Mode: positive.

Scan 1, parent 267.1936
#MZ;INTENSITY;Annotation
121.064;10;C8H9O+
121.100;10;C9H13+
123.079;25;C8H11O+
123.116;9;C9H15+
133.100;23;C10H13+
135.116;10;C10H15+
137.095;47;C9H13O+
147.116;13;C11H15+
151.110;12;C10H15O+
155.105;9;C9H15O2+
161.131;8;C12H17+
165.126;33;C11H17O+
203.178;13;C15H23+ (CH2O2 + H2O lost)
207.173;10;C14H23O+ (C2H4O2 lost)
220.904;8;
221.188;33;C15H25O+ (CH2O2 lost)
225.183;45;C14H25O2+ (C2H2O lost)
231.172;13;C16H23O+ (2 H2O lost)
239.198;13;C15H27O2+ (CO lost)
243.920;9;
249.183;73;C16H25O2+ (H2O lost)
267.193;100;C16H27O3+ (precursor)
Ion formula C16H27O3+; adduct and structure open. Confidence 1.00. RT 542 s.

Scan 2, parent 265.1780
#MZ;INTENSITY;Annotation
121.100;19;C9H13+
123.079;58;C8H11O+
127.074;49;C7H11O2+
131.084;15;C10H11+
133.100;18;C10H13+
135.079;15;C9H11O+
135.116;11;C10H15+
137.095;14;C9H13O+
145.100;13;C11H13+
148.027;12;
148.033;22;
148.040;14;
148.047;10;
149.095;16;C10H13O+
149.131;11;C11H17+
159.115;12;C12H15+
163.110;13;C11H15O+
219.172;12;C15H23O+ (CH2O2 lost)
223.131;11;C13H19O3+ (C3H6 lost)
226.041;27;
247.167;34;C16H23O2+ (H2O lost)
265.178;100;C16H25O3+ (precursor)
Ion formula C16H25O3+; adduct and structure open. Confidence 1.00. RT 539 s.

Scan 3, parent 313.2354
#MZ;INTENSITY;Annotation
121.064;13;C8H9O+
121.100;21;C9H13+
123.116;45;C9H15+
133.100;23;C10H13+
135.116;17;C10H15+
137.095;92;C9H13O+
141.126;100;C9H17O+
153.126;14;C10H17O+
161.131;13;C12H17+
169.157;15;C11H21O+
193.157;46;C13H21O+
207.209;15;C15H27+
217.193;24;C16H25+ (C2H8O4 lost)
231.209;22;C17H27+ (CH6O4 lost)
235.204;42;C16H27O+ (C2H6O3 lost)
249.146;13;
249.219;29;C17H29O+ (CH2O2 + H2O lost)
253.214;88;C16H29O2+ (C2H4O2 lost)
259.203;16;C18H27O+ (3 H2O lost)
277.214;64;C18H29O2+ (2 H2O lost)
295.224;28;C18H31O3+ (H2O lost)
313.233;18;C18H33O4+ (precursor)
Ion formula C18H33O4+; adduct and structure open. Confidence 1.00. RT 552 s.

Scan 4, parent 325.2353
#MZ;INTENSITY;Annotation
121.100;23;C9H13+
125.095;26;C8H13O+
131.084;12;C10H11+
133.100;20;C10H13+
135.116;16;C10H15+
137.095;14;C9H13O+
141.126;12;C9H17O+
145.100;15;C11H13+
147.116;16;C11H15+
149.095;20;C10H13O+
155.105;26;C9H15O2+
159.115;11;C12H15+
163.110;14;C11H15O+
173.116;21;C9H17O3+
223.203;12;C15H27O+
251.198;10;C16H27O2+ (C3H6O2 lost)
257.187;16;C18H25O+ (CH8O3 lost)
275.198;100;C18H27O2+ (CH6O2 lost)
284.292;15;
293.208;98;C18H29O3+ (CH4O lost)
307.224;18;C19H31O3+ (H2O lost)
325.233;60;C19H33O4+ (precursor)
C19H33O4+; most likely C19H32O4 as [M+H]+. No structure assigned. Confidence 0.90. RT 548 s.

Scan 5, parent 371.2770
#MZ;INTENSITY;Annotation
121.100;13;C9H13+
123.116;6;C9H15+
129.054;8;C6H9O3+
135.116;21;C10H15+
137.131;5;C10H17+
147.064;11;C6H11O4+
149.095;5;C10H13O+
149.131;6;C11H17+
151.147;4;
153.126;45;C10H17O+
163.110;4;
163.147;4;
169.157;5;C11H21O+
183.136;17;C11H19O2+
233.224;14;C17H29+
243.209;10;C18H27+
251.235;19;C17H31O+
261.219;21;C18H29O+
268.261;7;
279.229;66;C18H31O2+ (C3H8O3 lost)
335.217;8;
353.266;100;C21H37O4+ (H2O lost)
C21H39O5+; most likely C21H38O5 as [M+H]+. No structure assigned. Confidence 0.96. RT 536 s.

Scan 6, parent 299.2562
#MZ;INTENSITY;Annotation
121.100;59;C9H13+
123.116;93;C9H15+
133.100;85;C10H13+
135.116;34;C10H15+
137.095;39;C9H13O+
137.131;60;C10H17+
141.126;79;C9H17O+
147.115;66;C11H15+
151.110;38;C10H15O+
155.142;96;C10H19O+
160.123;37;C12H16+•
161.131;49;C12H17+
163.147;31;C12H19+
189.162;30;
203.178;52;C15H23+ (C3H12O3 lost)
245.224;100;C18H29+ (3 H2O lost)
249.183;49;
253.251;78;C17H33O+ (CH2O2 lost)
263.235;88;C18H31O+ (2 H2O lost)
267.193;38;
281.246;52;C18H33O2+ (H2O lost)
299.255;97;C18H35O3+ (precursor)
Ion formula C18H35O3+; adduct and structure open. Confidence 1.00. RT 550 s.

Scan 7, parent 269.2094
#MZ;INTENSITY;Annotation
121.100;9;C9H13+
123.116;7;C9H15+
125.095;3;
127.111;15;C8H15O+
131.084;3;
133.100;10;C10H13+
135.116;16;C10H15+
137.095;3;
141.090;100;C8H13O2+
145.100;3;
147.116;3;
149.131;8;C11H17+
151.111;5;C10H15O+
153.126;8;C10H17O+
155.105;4;
159.115;4;
205.193;4;C15H25+ (CH2O2 + H2O lost)
215.177;8;C16H23+ (3 H2O lost)
223.204;6;C15H27O+ (CH2O2 lost)
228.230;4;
233.188;8;C16H25O+ (2 H2O lost)
251.198;44;C16H27O2+ (H2O lost)
Ion formula C16H29O3+; adduct and structure open. Confidence 0.99. RT 552 s.

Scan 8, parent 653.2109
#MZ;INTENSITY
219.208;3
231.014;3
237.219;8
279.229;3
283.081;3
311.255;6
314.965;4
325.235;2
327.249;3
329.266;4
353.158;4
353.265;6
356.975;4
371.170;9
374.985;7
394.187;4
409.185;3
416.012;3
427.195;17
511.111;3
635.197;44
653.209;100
Unassigned. RT 543 s.

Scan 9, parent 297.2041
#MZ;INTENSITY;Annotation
121.100;11;C9H13+
123.079;36;C8H11O+
125.095;11;C8H13O+
127.074;100;C7H11O2+
133.100;21;C10H13+
135.079;9;C9H11O+
135.116;11;C10H15+
137.095;11;C9H13O+
149.095;9;C10H13O+
153.090;9;C9H13O2+
159.116;9;C12H15+
161.095;9;C11H13O+
163.110;10;C11H15O+
177.126;11;C12H17O+
189.110;10;C9H17O4+
201.162;8;C15H21+ (C2H8O4 lost)
247.167;36;C16H23O2+ (CH6O2 lost)
256.261;24;
265.178;70;C16H25O3+ (CH4O lost)
279.193;15;C17H27O3+ (H2O lost)
279.229;20;
297.204;21;C17H29O4+ (precursor)
Ion formula C17H29O4+; adduct and structure open. Confidence 0.96. RT 539 s.

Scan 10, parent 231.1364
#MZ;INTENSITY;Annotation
121.100;9;C9H13+
123.043;4;C7H7O2+
133.100;5;C10H13+ (C5H6O2 lost)
134.071;5;C9H10O+•
139.110;4;C9H15O+ (C6H4O lost)
143.084;5;C11H11+ (C4H8O2 lost)
145.100;7;C11H13+ (C4H6O2 lost)
147.079;5;C10H11O+ (C5H8O lost)
156.092;4;C12H12+•
161.058;8;C10H9O2+ (C5H10 lost)
161.095;5;C11H13O+ (C4H6O lost)
162.066;9;C10H10O2+•
170.107;4;C13H14+•
171.115;7;C13H15+ (C2H4O2 lost)
173.095;8;C12H13O+ (C3H6O lost)
175.074;13;C11H11O2+ (C4H8 lost)
185.131;9;C14H17+ (CH2O2 lost)
189.089;14;C12H13O2+ (C3H6 lost)
189.126;8;C13H17O+ (C2H2O lost)
203.141;9;C14H19O+ (CO lost)
213.125;12;C15H17O+ (H2O lost)
231.136;100;C15H19O2+ (precursor)
Ion formula C15H19O2+; adduct and structure open. Confidence 1.00. RT 525 s.

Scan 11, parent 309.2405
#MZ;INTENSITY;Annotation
121.100;33;C9H13+
125.095;25;C8H13O+
133.100;35;C10H13+
135.116;39;C10H15+
137.095;24;C9H13O+
145.100;23;C11H13+
147.116;29;C11H15+
148.036;24;
149.131;22;C11H17+
151.110;42;C10H15O+
161.131;26;C12H17+
163.110;32;C11H15O+
165.126;20;C11H17O+
179.141;19;C12H19O+
194.152;18;
241.193;18;C18H25+ (CH8O3 lost)
259.203;26;C18H27O+ (CH6O2 lost)
277.178;31;
277.214;100;C18H29O2+ (CH4O lost)
291.193;54;
291.230;19;C19H31O2+ (H2O lost)
309.239;75;C19H33O3+ (precursor)
Ion formula C19H33O3+; adduct and structure open. Class: Fatty Acyls. Confidence 1.00. RT 537 s.

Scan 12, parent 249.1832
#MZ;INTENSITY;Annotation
121.100;30;C9H13+
123.079;60;C8H11O+
125.095;33;C8H13O+
125.985;14;
133.100;50;C10H13+
135.116;22;C10H15+
137.095;26;C9H13O+
147.116;29;C11H15+
151.074;36;C9H11O2+ (C7H14 lost)
161.094;22;C11H13O+ (C5H12O lost)
167.011;17;
179.069;28;
185.047;29;
203.057;13;
203.178;48;C15H23+ (CH2O2 lost)
204.173;15;
208.062;38;
213.162;14;C16H21+ (2 H2O lost)
231.136;47;
231.172;49;C16H23O+ (H2O lost)
231.209;18;
249.183;100;C16H25O2+ (precursor)
Ion formula C16H25O2+; adduct and structure open. Confidence 0.99. RT 547 s.

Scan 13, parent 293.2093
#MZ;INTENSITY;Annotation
121.100;9;C9H13+
123.079;7;C8H11O+
131.085;12;C10H11+
133.100;10;C10H13+
135.116;8;C10H15+
137.095;68;C9H13O+
145.100;10;C11H13+
147.115;8;C11H15+
149.095;10;C10H13O+
151.110;100;C10H15O+
159.116;9;C12H15+
163.110;13;C11H15O+
165.126;9;C11H17O+
173.131;9;C13H17+
177.126;13;C12H17O+
191.141;9;C13H19O+
229.073;10;
247.203;7;C17H27O+ (CH2O2 lost)
252.088;17;
257.188;10;C18H25O+ (2 H2O lost)
275.198;35;C18H27O2+ (H2O lost)
293.208;99;C18H29O3+ (precursor)
Ion formula C18H29O3+; adduct and structure open. Confidence 1.00. RT 526 s.

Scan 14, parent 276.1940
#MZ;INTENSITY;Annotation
133.100;6;C10H13+
159.079;4;C11H11O+
159.116;5;C12H15+
161.095;100;C11H13O+
171.115;4;C13H15+
173.131;5;C13H17+
175.110;10;C12H15O+
177.126;5;C12H17O+ (C5H9NO lost)
183.115;4;C14H15+ (C3H11NO2 lost)
189.126;5;C13H17O+ (C4H9NO lost)
189.162;8;C14H21+ (C3H5NO2 lost)
199.147;4;C15H19+ (C2H7NO2 lost)
203.105;23;C13H15O2+ (C4H11N lost)
203.177;4;C15H23+ (C2H3NO2 lost)
213.162;6;C16H21+ (CH5NO2 lost)
217.157;35;C15H21O+ (C2H5NO lost)
220.131;17;C13H18NO2+ (C4H8 lost)
231.172;14;C16H23O+ (CH3NO lost)
233.188;7;C16H25O+ (HNCO lost)
234.183;51;C15H24NO+ (C2H2O lost)
259.167;21;C17H23O2+ (NH3 lost)
276.193;26;C17H26NO2+ (precursor)
Ion formula C17H26NO2+; adduct and structure open. Confidence 0.98. RT 534 s.

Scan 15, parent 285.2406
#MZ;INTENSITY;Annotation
121.100;33;C9H13+
123.079;18;C8H11O+
123.116;34;C9H15+
127.074;21;C7H11O2+
127.111;25;C8H15O+
133.100;54;C10H13+
135.116;37;C10H15+
137.095;23;C9H13O+
137.131;22;C10H17+
147.115;50;C11H15+
149.131;17;C11H17+
151.110;18;C10H15O+
161.131;46;
165.126;25;
169.121;21;C10H17O2+
175.147;19;
217.193;100;C16H25+ (CH8O3 lost)
225.219;21;C15H29O+ (C2H4O2 lost)
235.204;65;C16H27O+ (CH6O2 lost)
253.214;19;C16H29O2+ (CH4O lost)
271.224;41;C16H31O3+ (CH2 lost)
285.240;35;C17H33O3+ (precursor)
Ion formula C17H33O3+; adduct and structure open. Class: Fatty Acyls. Confidence 1.00. RT 546 s.

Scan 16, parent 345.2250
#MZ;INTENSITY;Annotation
121.100;5;C9H13+
125.095;53;C8H13O+
135.079;11;C9H11O+
135.115;4;
137.095;3;
139.111;3;
143.105;4;
153.090;18;C9H13O2+
157.121;9;C9H17O2+
165.126;3;
171.100;11;C9H15O3+
185.116;6;C10H17O3+
189.110;24;C9H17O4+
195.098;7;
203.126;100;C10H19O4+
235.129;3;
271.224;4;C16H31O3+ (C2H2O3 lost)
273.165;14;
277.214;5;
304.187;9;
327.152;3;
327.252;7;
C18H33O6+; most likely C18H32O6 as [M+H]+. No structure assigned. Class: Fatty Acyls. Confidence 0.98. RT 536 s.

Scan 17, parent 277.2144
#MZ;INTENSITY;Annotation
121.100;24;C9H13+
131.085;7;C10H11+
133.100;20;C10H13+
135.116;39;C10H15+
143.084;6;C11H11+
145.100;8;C11H13+
147.116;18;C11H15+
149.131;24;C11H17+
157.100;6;
161.095;6;C11H13O+
161.131;12;C12H17+
163.110;6;C11H15O+
163.147;9;C12H19+
171.115;8;
175.110;6;C12H15O+
175.146;7;C13H19+
185.131;6;
207.136;6;C13H19O2+ (C5H10 lost)
235.167;11;C15H23O2+ (C3H6 lost)
241.193;8;C18H25+ (2 H2O lost)
259.204;14;C18H27O+ (H2O lost)
277.214;100;C18H29O2+ (precursor)
Ion formula C18H29O2+; adduct and structure open. Confidence 1.00. May be an in-source fragment of scan 11. RT 538 s.

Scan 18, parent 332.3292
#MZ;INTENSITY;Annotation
120.080;1;
240.267;23;C16H34N+ (C7H8 lost)
291.191;15;
332.329;100;C23H42N+ (precursor)
Ion formula C23H42N+; adduct and structure open. Class: Benzene and substituted derivatives. Confidence 1.00. RT 557 s.

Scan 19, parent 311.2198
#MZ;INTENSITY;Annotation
121.100;5;C9H13+
123.079;13;C8H11O+
131.085;5;C10H11+
133.100;21;C10H13+
135.116;6;C10H15+
137.095;27;C9H13O+
147.115;5;C11H15+
151.110;27;C10H15O+
155.105;98;C9H15O2+
159.115;5;C12H15+
161.095;4;C11H13O+
177.126;8;C12H17O+
183.136;8;C11H19O2+
229.193;9;C17H25+ (CH6O4 lost)
247.046;4;
247.204;10;C17H27O+ (CH2O2 + H2O lost)
251.198;16;C16H27O2+ (C2H4O2 lost)
257.188;4;C18H25O+ (3 H2O lost)
265.214;5;C17H29O2+ (CH2O2 lost)
270.061;7;
275.198;35;C18H27O2+ (2 H2O lost)
293.209;100;C18H29O3+ (H2O lost)
Ion formula C18H31O4+; adduct and structure open. Possibly formed in the source. Confidence 1.00. RT 530 s.

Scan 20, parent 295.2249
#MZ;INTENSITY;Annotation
121.100;14;C9H13+
123.080;20;C8H11O+
133.100;33;C10H13+
135.116;18;C10H15+
137.095;15;C9H13O+
141.126;16;C9H17O+
147.116;14;C11H15+
149.131;10;C11H17+
151.074;11;C9H11O2+
151.110;13;C10H15O+
153.126;29;C10H17O+
161.095;10;C11H13O+
161.131;13;C12H17+
165.126;17;C11H17O+
179.105;9;C11H15O2+
179.142;13;C12H19O+
231.209;22;C17H27+ (CH2O2 + H2O lost)
235.167;12;C15H23O2+ (C3H8O lost)
249.219;44;C17H29O+ (CH2O2 lost)
259.203;27;C18H27O+ (2 H2O lost)
277.214;100;C18H29O2+ (H2O lost)
295.224;55;C18H31O3+ (precursor)
Ion formula C18H31O3+; adduct and structure open. Confidence 1.00. RT 535 s.

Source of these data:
Listed for the study as a whole: Synechococcus, environmental samples
Mass spectrometer: Orbitrap Fusion
Preparation in this study: Solid-phase extraction (PPL) of marine DOM; LC-MS/MS in positive mode on an Orbitrap Fusion.
Material: algal extract
Method: positive mode MS2, Orbitrap Fusion
Dataset: DOM Interlab-LCMS 2021 - lab20
Tags: DOM, Inter-Lab study
Repository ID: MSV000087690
